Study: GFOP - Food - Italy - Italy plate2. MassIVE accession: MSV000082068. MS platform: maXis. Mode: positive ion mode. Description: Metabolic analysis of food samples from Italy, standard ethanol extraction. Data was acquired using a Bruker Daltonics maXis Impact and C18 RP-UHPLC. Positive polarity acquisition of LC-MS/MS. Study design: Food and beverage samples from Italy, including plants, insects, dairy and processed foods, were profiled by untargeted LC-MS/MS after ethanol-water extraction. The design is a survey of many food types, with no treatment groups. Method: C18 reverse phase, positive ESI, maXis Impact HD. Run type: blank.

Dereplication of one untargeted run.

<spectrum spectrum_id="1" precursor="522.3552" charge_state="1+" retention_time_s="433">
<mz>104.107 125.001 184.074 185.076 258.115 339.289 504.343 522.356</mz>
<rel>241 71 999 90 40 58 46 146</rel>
<label>"C5H14NO+" "C2H6O4P+" "C5H15NO4P+" "" "" "C21H39O3+" "C26H51NO6P+ (H2O lost)" "C26H53NO7P+ (precursor)"</label>
</spectrum>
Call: Fragments are those of a lysophosphatidylcholine. Mass fits LPC 18:1, C26H52NO7P, as [M+H]+. The chain is known only by its carbons and double bonds.

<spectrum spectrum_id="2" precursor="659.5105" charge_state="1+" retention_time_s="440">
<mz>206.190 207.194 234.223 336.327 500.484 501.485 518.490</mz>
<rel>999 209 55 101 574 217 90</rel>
<label>"C14H24N+" "" "C16H28N+" "C22H42NO+" "C34H62NO+" "" "C34H64NO2+"</label>
</spectrum>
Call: [M+H]+ of PE-Cer 34:2;O2, C36H71N2O6P.

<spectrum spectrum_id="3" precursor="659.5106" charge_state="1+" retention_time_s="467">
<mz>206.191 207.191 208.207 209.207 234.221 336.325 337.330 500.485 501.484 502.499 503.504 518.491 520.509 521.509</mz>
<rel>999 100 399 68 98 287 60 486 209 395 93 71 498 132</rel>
<label>"C14H24N+" "" "" "" "C16H28N+" "C22H42NO+" "" "C34H62NO+" "" "C34H64NO+" "" "C34H64NO2+" "C34H66NO2+" ""</label>
</spectrum>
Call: C36H72N2O6P+; most likely C36H71N2O6P as [M+H]+. No structure assigned. Class: Organic phosphoric acids and derivatives.

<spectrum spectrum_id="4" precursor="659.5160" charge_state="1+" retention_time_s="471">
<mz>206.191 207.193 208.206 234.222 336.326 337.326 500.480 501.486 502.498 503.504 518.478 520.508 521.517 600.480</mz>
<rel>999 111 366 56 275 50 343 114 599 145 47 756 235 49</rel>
<label>"C14H24N+" "" "C14H26N+" "C16H28N+" "C22H42NO+" "" "C34H62NO+" "" "C34H64NO+" "" "" "C34H66NO2+" "" ""</label>
</spectrum>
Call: C36H72N2O6P+; most likely C36H71N2O6P as [M+H]+. No structure assigned. Class: Organic phosphoric acids and derivatives.

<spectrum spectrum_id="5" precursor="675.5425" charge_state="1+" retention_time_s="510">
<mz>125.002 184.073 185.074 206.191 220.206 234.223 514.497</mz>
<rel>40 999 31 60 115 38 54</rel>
<label>"" "C5H15NO4P+" "" "C14H24N+" "C15H26N+" "" "C35H64NO+"</label>
</spectrum>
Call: Fragments are those of a sphingomyelin. Mass fits SM 32:1;O2, C37H75N2O6P, as [M+H]+. Only the total of carbons and double bonds is known.

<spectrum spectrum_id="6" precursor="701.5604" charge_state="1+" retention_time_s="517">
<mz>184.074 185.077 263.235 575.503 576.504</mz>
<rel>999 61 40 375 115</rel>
<label>"C5H15NO4P+" "" "C13H31N2O3+" "" ""</label>
</spectrum>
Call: [M+H]+ of SM 34:2;O2, C39H77N2O6P (rule-based lipid annotation).

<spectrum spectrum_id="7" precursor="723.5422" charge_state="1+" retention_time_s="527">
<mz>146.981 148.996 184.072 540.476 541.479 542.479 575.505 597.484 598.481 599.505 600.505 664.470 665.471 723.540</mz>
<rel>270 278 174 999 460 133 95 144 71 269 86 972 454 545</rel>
<label>"" "" "" "" "" "" "" "" "" "" "C33H72NNaO4P+" "C36H68NNaO6P+ (C3H9N lost)" "" "C39H77N2NaO6P+ (precursor)"</label>
</spectrum>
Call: C39H77N2NaO6P+; most likely C39H77N2O6P as [M+Na]+. No structure assigned. Class: Sphingolipids.

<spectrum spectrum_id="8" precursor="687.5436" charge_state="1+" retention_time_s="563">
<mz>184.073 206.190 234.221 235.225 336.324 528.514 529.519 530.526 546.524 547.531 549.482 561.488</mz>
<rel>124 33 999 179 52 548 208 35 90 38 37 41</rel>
<label>"C5H15NO4P+" "" "C16H28N+" "" "C22H42NO+" "C36H66NO+" "" "" "C36H68NO2+" "" "" ""</label>
</spectrum>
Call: The ion is C38H76N2O6P+. Class: Organic phosphoric acids and derivatives.

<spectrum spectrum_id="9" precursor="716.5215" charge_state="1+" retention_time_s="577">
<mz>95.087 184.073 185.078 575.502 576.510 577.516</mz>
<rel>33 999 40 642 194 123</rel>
<label>"" "C5H15NO4P+" "" "C37H67O4+" "C33H71NO4P+" "C37H69O4+"</label>
</spectrum>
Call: The ion is C39H75NO8P+. Class: Glycerophospholipids.

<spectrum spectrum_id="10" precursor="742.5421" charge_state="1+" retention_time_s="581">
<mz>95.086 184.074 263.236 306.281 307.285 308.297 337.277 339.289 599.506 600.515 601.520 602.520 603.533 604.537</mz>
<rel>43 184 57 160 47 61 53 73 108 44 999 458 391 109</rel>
<label>"C7H11+" "C5H15NO4P+" "C18H31O+" "C20H36NO+" "" "" "" "C21H39O3+" "C39H67O4+" "C35H71NO4P+" "C39H69O4+" "" "C39H71O4+" ""</label>
</spectrum>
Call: The ion is C41H77NO8P+. Class: Glycerophospholipids.

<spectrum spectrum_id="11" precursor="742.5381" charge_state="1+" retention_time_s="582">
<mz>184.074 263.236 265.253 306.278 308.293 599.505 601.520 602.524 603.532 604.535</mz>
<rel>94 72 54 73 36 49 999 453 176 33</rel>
<label>"C5H15NO4P+" "C18H31O+" "C18H33O+" "C20H36NO+" "" "C39H67O4+" "C39H69O4+" "" "C39H71O4+" ""</label>
</spectrum>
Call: The ion is C41H77NO8P+. Class: Glycerophospholipids.

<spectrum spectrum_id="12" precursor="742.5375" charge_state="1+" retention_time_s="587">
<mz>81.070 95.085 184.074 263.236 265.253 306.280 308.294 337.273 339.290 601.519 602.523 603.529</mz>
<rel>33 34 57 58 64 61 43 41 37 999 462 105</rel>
<label>"" "" "C5H15NO4P+" "C18H31O+" "C18H33O+" "C20H36NO+" "C20H38NO+" "C21H37O3+" "" "C39H69O4+" "" ""</label>
</spectrum>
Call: The ion is C41H77NO8P+. Class: Glycerophospholipids.

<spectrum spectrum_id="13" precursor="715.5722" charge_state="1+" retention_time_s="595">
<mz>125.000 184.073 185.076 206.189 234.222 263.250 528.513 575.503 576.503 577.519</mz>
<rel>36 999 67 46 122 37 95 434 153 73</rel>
<label>"" "C5H15NO4P+" "" "C14H24N+" "C16H28N+" "" "C36H66NO+" "" "" ""</label>
</spectrum>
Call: Level 3: SM 35:2;O2 | C40H79N2O6P | [M+H]+. Only the total of carbons and double bonds is known.

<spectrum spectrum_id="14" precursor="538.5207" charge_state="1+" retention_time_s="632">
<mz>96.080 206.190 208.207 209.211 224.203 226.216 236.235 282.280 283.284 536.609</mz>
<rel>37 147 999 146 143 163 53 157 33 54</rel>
<label>"" "C14H24N+" "C14H26N+" "" "" "C14H28NO+" "" "C18H36NO+" "" ""</label>
</spectrum>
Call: C34H68NO3+; most likely C34H67NO3 as [M+H]+. No structure assigned. Class: Sphingolipids.

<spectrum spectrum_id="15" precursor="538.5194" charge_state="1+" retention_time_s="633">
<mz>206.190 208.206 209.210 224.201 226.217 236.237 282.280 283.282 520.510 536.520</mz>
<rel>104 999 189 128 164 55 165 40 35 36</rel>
<label>"C14H24N+" "C14H26N+" "" "C14H26NO+" "C14H28NO+" "C16H30N+" "C18H36NO+" "" "" ""</label>
</spectrum>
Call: C34H68NO3+; most likely C34H67NO3 as [M+H]+. No structure assigned. Class: Sphingolipids.

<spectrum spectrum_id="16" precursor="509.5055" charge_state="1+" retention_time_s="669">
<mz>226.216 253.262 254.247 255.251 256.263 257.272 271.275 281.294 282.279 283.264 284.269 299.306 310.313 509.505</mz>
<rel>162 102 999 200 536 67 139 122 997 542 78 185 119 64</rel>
<label>"C14H28NO+" "" "C16H32NO+" "" "C16H34NO+" "" "C16H35N2O+" "C18H37N2+" "C18H36NO+" "C18H35O2+" "" "C18H39N2O+" "" "C32H65N2O2+ (precursor)"</label>
</spectrum>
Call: C32H65N2O2+; most likely C32H64N2O2 as [M+H]+. No structure assigned. Class: Fatty Acyls.
Ranked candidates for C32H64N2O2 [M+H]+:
- N-[2-(tetradecanoylamino)ethyl]hexadecanamide, CCCCCCCCCCCCCCCC(=O)NCCNC(=O)CCCCCCCCCCCCC 0.50
- not listed 0.50

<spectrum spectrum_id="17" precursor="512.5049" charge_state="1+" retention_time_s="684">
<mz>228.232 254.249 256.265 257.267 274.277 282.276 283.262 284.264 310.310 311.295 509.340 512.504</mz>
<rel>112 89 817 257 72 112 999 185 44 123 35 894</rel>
<label>"C14H30NO+" "" "C16H34NO+" "" "" "" "C18H35O2+" "" "C20H40NO+" "C20H39O2+" "" "C32H66NO3+ (precursor)"</label>
</spectrum>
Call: The ion is C32H66NO3+.

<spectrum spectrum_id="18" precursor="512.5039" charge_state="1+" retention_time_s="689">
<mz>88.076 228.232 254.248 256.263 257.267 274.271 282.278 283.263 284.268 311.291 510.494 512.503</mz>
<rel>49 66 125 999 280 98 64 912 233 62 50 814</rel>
<label>"C4H10NO+" "C14H30NO+" "C16H32NO+" "C16H34NO+" "" "" "C18H36NO+" "C18H35O2+" "" "" "" "C32H66NO3+ (precursor)"</label>
</spectrum>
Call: The ion is C32H66NO3+. Class: Fatty Acyls.

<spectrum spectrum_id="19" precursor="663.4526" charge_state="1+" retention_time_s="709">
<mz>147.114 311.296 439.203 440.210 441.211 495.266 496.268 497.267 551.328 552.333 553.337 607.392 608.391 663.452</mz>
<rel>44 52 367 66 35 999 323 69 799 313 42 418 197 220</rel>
<label>"" "" "C26H32O4P+" "" "" "C30H40O4P+" "" "" "C34H48O4P+" "" "" "C38H56O4P+ (C4H8 lost)" "" "C42H64O4P+ (precursor)"</label>
</spectrum>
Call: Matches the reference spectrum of Tris(2,4-di-tert-butylphenyl)phosphate. Formula C42H63O4P, ion [M+H]+, structure CC(C)(C)c1ccc(OP(=O)(Oc2ccc(C(C)(C)C)cc2C(C)(C)C)Oc2ccc(C(C)(C)C)cc2C(C)(C)C)c(C(C)(C)C)c1. Belongs to Organic phosphoric acids and derivatives.
